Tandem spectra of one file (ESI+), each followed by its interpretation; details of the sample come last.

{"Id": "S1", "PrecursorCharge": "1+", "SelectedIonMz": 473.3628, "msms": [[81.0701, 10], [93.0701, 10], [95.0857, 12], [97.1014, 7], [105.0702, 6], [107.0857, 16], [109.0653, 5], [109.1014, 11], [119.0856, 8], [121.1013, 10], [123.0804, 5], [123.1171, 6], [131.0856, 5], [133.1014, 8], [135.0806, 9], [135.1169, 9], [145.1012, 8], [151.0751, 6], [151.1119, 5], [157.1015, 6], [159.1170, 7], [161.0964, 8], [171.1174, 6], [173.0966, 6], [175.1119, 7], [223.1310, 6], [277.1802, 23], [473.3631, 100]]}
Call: Ion formula C30H49O4+; adduct and structure open. Observed at 10.1 min.
Peaks: 81.0701 C6H9+; 93.0701 C7H9+; 95.0857 C7H11+; 97.1014 C7H13+; 105.0702 C8H9+; 107.0857 C8H11+; 109.0653 C7H9O+; 109.1014 C8H13+; 119.0856 C9H11+; 121.1013 C9H13+; 123.0804 C8H11O+; 123.1171 C9H15+; 131.0856 C10H11+; 133.1014 C10H13+; 135.0806 C9H11O+; 135.1169 C10H15+; 145.1012 C11H13+; 151.0751 C9H11O2+; 151.1119 C10H15O+; 157.1015 C12H13+; 159.1170 C12H15+; 161.0964 C11H13O+; 171.1174 C13H15+; 173.0966 C12H13O+; 175.1119 C12H15O+; 277.1802 C17H25O3+; 473.3631 C30H49O4+ precursor

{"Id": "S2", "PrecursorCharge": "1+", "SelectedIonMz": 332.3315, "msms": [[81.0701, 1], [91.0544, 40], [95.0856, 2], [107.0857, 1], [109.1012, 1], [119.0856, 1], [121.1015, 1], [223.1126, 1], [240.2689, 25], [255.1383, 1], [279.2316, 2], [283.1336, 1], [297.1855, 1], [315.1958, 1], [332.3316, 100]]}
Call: [M]+ of C23H42N: Benzyl-dimethyl-tetradecylammonium, CCCCCCCCCCCCCC[N+](C)(C)Cc1ccccc1, or an isomer much like it. Observed at 10.1 min.
Peaks: 91.0544 C7H7+; 95.0856 C7H11+; 240.2689 C16H34N+ loss of C7H8; 332.3316 C23H42N+ precursor
Candidates for C23H42N [M]+, with the chance of each: Benzyl-dimethyl-tetradecylammonium, CCCCCCCCCCCCCC[N+](C)(C)Cc1ccccc1: 96%; not listed: 4%

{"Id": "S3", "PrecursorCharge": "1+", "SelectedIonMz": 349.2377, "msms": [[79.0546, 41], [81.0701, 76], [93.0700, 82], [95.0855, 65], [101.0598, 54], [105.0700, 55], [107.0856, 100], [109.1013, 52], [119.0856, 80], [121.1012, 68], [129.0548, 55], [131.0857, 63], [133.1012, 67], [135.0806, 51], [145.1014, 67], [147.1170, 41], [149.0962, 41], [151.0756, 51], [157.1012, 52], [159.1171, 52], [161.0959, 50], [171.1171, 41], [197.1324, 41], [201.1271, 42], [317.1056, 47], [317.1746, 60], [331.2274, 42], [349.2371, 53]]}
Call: Ion formula C21H33O4+; adduct and structure open. Observed at 10.2 min.
Peaks: 79.0546 C6H7+; 81.0701 C6H9+; 93.0700 C7H9+; 95.0855 C7H11+; 101.0598 C5H9O2+; 105.0700 C8H9+; 107.0856 C8H11+; 109.1013 C8H13+; 119.0856 C9H11+; 121.1012 C9H13+; 129.0548 C6H9O3+; 131.0857 C10H11+; 133.1012 C10H13+; 135.0806 C9H11O+; 145.1014 C11H13+; 147.1170 C11H15+; 149.0962 C10H13O+; 151.0756 C9H11O2+; 157.1012 C12H13+; 159.1171 C12H15+; 161.0959 C11H13O+; 171.1171 C13H15+; 201.1271 C14H17O+; 331.2274 C21H31O3+ loss of H2O; 349.2371 C21H33O4+ precursor

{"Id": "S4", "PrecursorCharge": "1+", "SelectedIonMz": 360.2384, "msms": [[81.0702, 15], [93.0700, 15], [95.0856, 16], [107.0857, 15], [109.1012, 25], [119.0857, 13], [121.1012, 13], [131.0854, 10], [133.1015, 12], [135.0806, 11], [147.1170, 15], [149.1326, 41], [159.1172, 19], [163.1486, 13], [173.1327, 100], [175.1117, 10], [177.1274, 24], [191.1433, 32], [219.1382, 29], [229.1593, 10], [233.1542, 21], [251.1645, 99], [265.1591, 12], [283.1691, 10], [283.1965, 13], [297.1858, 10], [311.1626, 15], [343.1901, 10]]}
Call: Ion C18H34NO6+, likely [M+NH4]+ of C18H30O6; structure open. Observed at 10.1 min.
Peaks: 81.0702 C6H9+; 93.0700 C7H9+; 95.0856 C7H11+; 107.0857 C8H11+; 109.1012 C8H13+; 119.0857 C9H11+; 121.1012 C9H13+; 131.0854 C10H11+; 133.1015 C10H13+; 135.0806 C9H11O+; 147.1170 C11H15+; 149.1326 C11H17+; 159.1172 C12H15+; 163.1486 C12H19+; 173.1327 C13H17+; 175.1117 C12H15O+; 177.1274 C12H17O+; 191.1433 C13H19O+; 229.1593 C16H21O+; 233.1542 C15H21O2+; 251.1645 C15H23O3+

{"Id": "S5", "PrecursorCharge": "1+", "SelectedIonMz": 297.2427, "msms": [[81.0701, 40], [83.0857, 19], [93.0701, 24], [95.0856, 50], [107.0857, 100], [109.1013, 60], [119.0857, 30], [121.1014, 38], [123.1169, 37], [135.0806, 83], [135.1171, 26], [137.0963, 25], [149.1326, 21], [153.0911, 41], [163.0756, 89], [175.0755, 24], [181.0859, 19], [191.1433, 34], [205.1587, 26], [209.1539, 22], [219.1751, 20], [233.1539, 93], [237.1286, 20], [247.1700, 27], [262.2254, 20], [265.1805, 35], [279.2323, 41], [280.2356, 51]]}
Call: Ion formula C18H33O3+; adduct and structure open. Observed at 10.2 min.
Peaks: 81.0701 C6H9+; 83.0857 C6H11+; 93.0701 C7H9+; 95.0856 C7H11+; 107.0857 C8H11+; 109.1013 C8H13+; 119.0857 C9H11+; 121.1014 C9H13+; 123.1169 C9H15+; 135.0806 C9H11O+; 135.1171 C10H15+; 137.0963 C9H13O+; 149.1326 C11H17+; 153.0911 C9H13O2+; 209.1539 C13H21O2+ loss of C5H12O; 219.1751 C15H23O+ loss of C3H10O2; 279.2323 C18H31O2+ loss of H2O

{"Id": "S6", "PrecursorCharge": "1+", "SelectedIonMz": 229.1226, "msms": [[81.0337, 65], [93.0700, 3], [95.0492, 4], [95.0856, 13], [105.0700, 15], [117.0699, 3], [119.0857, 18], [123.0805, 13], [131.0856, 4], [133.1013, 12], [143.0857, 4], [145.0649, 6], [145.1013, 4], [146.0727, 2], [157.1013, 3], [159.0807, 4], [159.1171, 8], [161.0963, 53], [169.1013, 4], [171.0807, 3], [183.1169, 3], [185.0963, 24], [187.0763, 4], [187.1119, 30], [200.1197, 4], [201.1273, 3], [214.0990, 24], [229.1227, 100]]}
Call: Ion formula C15H17O2+; adduct and structure open. Observed at 10.1 min.
Peaks: 81.0337 C5H5O+; 93.0700 C7H9+; 95.0492 C6H7O+; 95.0856 C7H11+; 105.0700 C8H9+; 117.0699 C9H9+; 119.0857 C9H11+; 123.0805 C8H11O+; 131.0856 C10H11+ loss of C5H6O2; 133.1013 C10H13+ loss of C5H4O2; 143.0857 C11H11+ loss of C4H6O2; 145.0649 C10H9O+ loss of C5H8O; 145.1013 C11H13+ loss of C4H4O2; 157.1013 C12H13+ loss of C3H4O2; 159.0807 C11H11O+ loss of C4H6O; 159.1171 C12H15+ loss of C3H2O2; 161.0963 C11H13O+ loss of C4H4O; 169.1013 C13H13+ loss of C2H4O2; 171.0807 C12H11O+ loss of C3H6O; 183.1169 C14H15+ loss of CH2O2; 185.0963 C13H13O+ loss of C2H4O; 187.0763 C12H11O2+ loss of C3H6; 187.1119 C13H15O+ loss of C2H2O; 201.1273 C14H17O+ loss of CO; 214.0990 C14H14O2+•; 229.1227 C15H17O2+ precursor

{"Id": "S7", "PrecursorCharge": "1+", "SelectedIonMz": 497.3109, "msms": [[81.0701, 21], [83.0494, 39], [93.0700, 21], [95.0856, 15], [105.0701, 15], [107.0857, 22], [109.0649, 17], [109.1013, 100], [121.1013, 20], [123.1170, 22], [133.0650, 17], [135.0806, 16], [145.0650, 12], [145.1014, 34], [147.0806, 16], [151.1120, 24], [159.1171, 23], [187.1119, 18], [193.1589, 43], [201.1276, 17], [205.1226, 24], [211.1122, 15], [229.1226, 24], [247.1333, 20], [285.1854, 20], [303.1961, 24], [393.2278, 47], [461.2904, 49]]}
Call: Ion formula C27H45O8+; adduct and structure open. Observed at 10.2 min.
Peaks: 81.0701 C6H9+; 83.0494 C5H7O+; 93.0700 C7H9+; 95.0856 C7H11+; 105.0701 C8H9+; 107.0857 C8H11+; 109.0649 C7H9O+; 109.1013 C8H13+; 121.1013 C9H13+; 123.1170 C9H15+; 133.0650 C9H9O+; 135.0806 C9H11O+; 145.0650 C10H9O+; 145.1014 C11H13+; 147.0806 C10H11O+; 151.1120 C10H15O+; 159.1171 C12H15+; 187.1119 C13H15O+; 193.1589 C13H21O+; 201.1276 C14H17O+; 205.1226 C13H17O2+; 211.1122 C15H15O+; 229.1226 C15H17O2+; 247.1333 C15H19O3+; 303.1961 C19H27O3+; 393.2278 C22H33O6+; 461.2904 C27H41O6+ loss of 2 H2O

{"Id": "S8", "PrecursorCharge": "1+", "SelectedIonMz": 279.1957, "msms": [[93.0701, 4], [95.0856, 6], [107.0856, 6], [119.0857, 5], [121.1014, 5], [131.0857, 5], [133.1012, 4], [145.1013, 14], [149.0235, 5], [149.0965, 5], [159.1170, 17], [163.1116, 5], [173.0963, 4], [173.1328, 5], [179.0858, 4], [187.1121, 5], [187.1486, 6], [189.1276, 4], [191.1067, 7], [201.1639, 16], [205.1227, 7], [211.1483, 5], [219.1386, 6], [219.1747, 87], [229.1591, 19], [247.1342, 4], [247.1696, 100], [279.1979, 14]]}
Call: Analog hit: Methyl jasmonate | CCC=CCC1C(=O)CCC1CC(=O)OC | [M+H]+ | delta +54.0470 | +C4H6. 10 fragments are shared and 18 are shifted. Ion C17H27O3+, neutral C17H26O3. The formula is firmer than the structure. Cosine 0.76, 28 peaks. Observed at 10.2 min.
Peaks: 93.0701 C7H9+; 95.0856 C7H11+; 107.0856 C8H11+; 119.0857 C9H11+; 121.1014 C9H13+; 131.0857 C10H11+; 133.1012 C10H13+; 145.1013 C11H13+; 149.0965 C10H13O+; 159.1170 C12H15+; 163.1116 C11H15O+; 173.1328 C13H17+; 187.1486 C14H19+ loss of C3H8O3; 189.1276 C13H17O+ loss of C4H10O2; 191.1067 C12H15O2+ loss of C5H12O; 201.1639 C15H21+ loss of C2H6O3; 205.1227 C13H17O2+ loss of C4H10O; 219.1386 C14H19O2+ loss of C3H8O; 219.1747 C15H23O+ loss of C2H4O2; 229.1591 C16H21O+ loss of CH6O2; 247.1696 C16H23O2+ loss of CH4O; 279.1979 C17H27O3+ precursor

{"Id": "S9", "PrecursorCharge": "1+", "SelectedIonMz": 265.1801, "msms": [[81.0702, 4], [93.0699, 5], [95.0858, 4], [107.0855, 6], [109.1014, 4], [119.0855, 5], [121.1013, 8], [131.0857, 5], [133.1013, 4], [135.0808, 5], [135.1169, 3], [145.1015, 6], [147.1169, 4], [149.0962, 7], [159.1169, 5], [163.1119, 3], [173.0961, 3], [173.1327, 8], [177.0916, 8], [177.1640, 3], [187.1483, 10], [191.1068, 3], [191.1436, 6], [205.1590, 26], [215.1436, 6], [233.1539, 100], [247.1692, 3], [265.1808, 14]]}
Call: Ion formula C16H25O3+; adduct and structure open. May be an in-source fragment of S5. Observed at 10.1 min.
Peaks: 81.0702 C6H9+; 93.0699 C7H9+; 95.0858 C7H11+; 107.0855 C8H11+; 119.0855 C9H11+; 121.1013 C9H13+; 131.0857 C10H11+; 133.1013 C10H13+; 135.0808 C9H11O+; 145.1015 C11H13+; 147.1169 C11H15+; 149.0962 C10H13O+; 159.1169 C12H15+; 173.1327 C13H17+ loss of C3H8O3; 177.0916 C11H13O2+ loss of C5H12O; 187.1483 C14H19+ loss of C2H6O3; 191.1436 C13H19O+ loss of C3H6O2; 205.1590 C14H21O+ loss of C2H4O2; 215.1436 C15H19O+ loss of CH6O2; 233.1539 C15H21O2+ loss of CH4O; 265.1808 C16H25O3+ precursor

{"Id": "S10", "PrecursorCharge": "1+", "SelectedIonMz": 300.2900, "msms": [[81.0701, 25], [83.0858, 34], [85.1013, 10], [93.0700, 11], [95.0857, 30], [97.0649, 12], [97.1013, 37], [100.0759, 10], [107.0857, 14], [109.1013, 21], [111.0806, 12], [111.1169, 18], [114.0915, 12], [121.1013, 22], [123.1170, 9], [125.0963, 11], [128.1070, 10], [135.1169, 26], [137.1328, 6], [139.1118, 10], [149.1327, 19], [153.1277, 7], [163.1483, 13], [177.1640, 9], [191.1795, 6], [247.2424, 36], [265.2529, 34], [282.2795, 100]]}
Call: Ion formula C18H38NO2+; adduct and structure open. Observed at 10.1 min.
Peaks: 81.0701 C6H9+; 83.0858 C6H11+; 85.1013 C6H13+; 93.0700 C7H9+; 95.0857 C7H11+; 97.0649 C6H9O+; 97.1013 C7H13+; 100.0759 C5H10NO+; 107.0857 C8H11+; 109.1013 C8H13+; 111.0806 C7H11O+; 111.1169 C8H15+; 114.0915 C6H12NO+; 121.1013 C9H13+; 123.1170 C9H15+; 125.0963 C8H13O+; 128.1070 C7H14NO+; 135.1169 C10H15+; 137.1328 C10H17+; 139.1118 C9H15O+; 149.1327 C11H17+; 153.1277 C10H17O+; 163.1483 C12H19+; 247.2424 C18H31+ loss of 2 H2O + NH3; 265.2529 C18H33O+ loss of H2O + NH3; 282.2795 C18H36NO+ loss of H2O

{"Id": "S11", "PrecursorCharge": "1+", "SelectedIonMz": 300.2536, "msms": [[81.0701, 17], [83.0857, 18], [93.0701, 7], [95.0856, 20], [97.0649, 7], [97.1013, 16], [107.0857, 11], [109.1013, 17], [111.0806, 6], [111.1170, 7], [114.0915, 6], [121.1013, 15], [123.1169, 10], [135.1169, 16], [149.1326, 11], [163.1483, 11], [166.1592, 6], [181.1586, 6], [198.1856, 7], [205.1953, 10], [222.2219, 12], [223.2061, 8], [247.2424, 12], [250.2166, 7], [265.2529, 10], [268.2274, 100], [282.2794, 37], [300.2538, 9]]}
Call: Ion C17H34NO3+, likely [M+H]+ of C17H33NO3; structure open. Observed at 10.1 min.
Peaks: 81.0701 C6H9+; 83.0857 C6H11+; 93.0701 C7H9+; 95.0856 C7H11+; 97.0649 C6H9O+; 97.1013 C7H13+; 107.0857 C8H11+; 109.1013 C8H13+; 111.0806 C7H11O+; 111.1170 C8H15+; 114.0915 C6H12NO+; 121.1013 C9H13+; 123.1169 C9H15+; 135.1169 C10H15+; 149.1326 C11H17+; 163.1483 C12H19+; 166.1592 C11H20N+; 181.1586 C12H21O+; 198.1856 C12H24NO+; 205.1953 C15H25+ loss of C2H9NO3; 222.2219 C15H28N+ loss of C2H6O3; 223.2061 C15H27O+ loss of C2H7NO2; 250.2166 C16H28NO+ loss of CH6O2; 268.2274 C16H30NO2+ loss of CH4O; 300.2538 C17H34NO3+ precursor

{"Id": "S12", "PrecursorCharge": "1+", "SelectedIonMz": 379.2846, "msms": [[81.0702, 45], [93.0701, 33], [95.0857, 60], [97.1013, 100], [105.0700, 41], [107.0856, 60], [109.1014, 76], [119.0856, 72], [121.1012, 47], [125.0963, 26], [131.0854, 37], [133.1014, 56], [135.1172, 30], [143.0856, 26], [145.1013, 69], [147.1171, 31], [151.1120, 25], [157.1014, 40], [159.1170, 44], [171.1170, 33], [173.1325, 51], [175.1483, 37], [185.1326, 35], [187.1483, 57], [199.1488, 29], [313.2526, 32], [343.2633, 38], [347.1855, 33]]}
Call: Ion C23H39O4+, likely [M+H]+ of C23H38O4; structure open. Observed at 10.1 min.
Peaks: 81.0702 C6H9+; 93.0701 C7H9+; 95.0857 C7H11+; 97.1013 C7H13+; 105.0700 C8H9+; 107.0856 C8H11+; 109.1014 C8H13+; 119.0856 C9H11+; 121.1012 C9H13+; 125.0963 C8H13O+; 131.0854 C10H11+; 133.1014 C10H13+; 135.1172 C10H15+; 143.0856 C11H11+; 145.1013 C11H13+; 147.1171 C11H15+; 151.1120 C10H15O+; 157.1014 C12H13+; 159.1170 C12H15+; 171.1170 C13H15+; 173.1325 C13H17+; 175.1483 C13H19+; 185.1326 C14H17+; 187.1483 C14H19+; 199.1488 C15H19+; 313.2526 C22H33O+ loss of CH6O3; 343.2633 C23H35O2+ loss of 2 H2O

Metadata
Source given for the study: Ocean Environmental Samples
Acquired on: Q Exactive
Method: Q Exactive
Study: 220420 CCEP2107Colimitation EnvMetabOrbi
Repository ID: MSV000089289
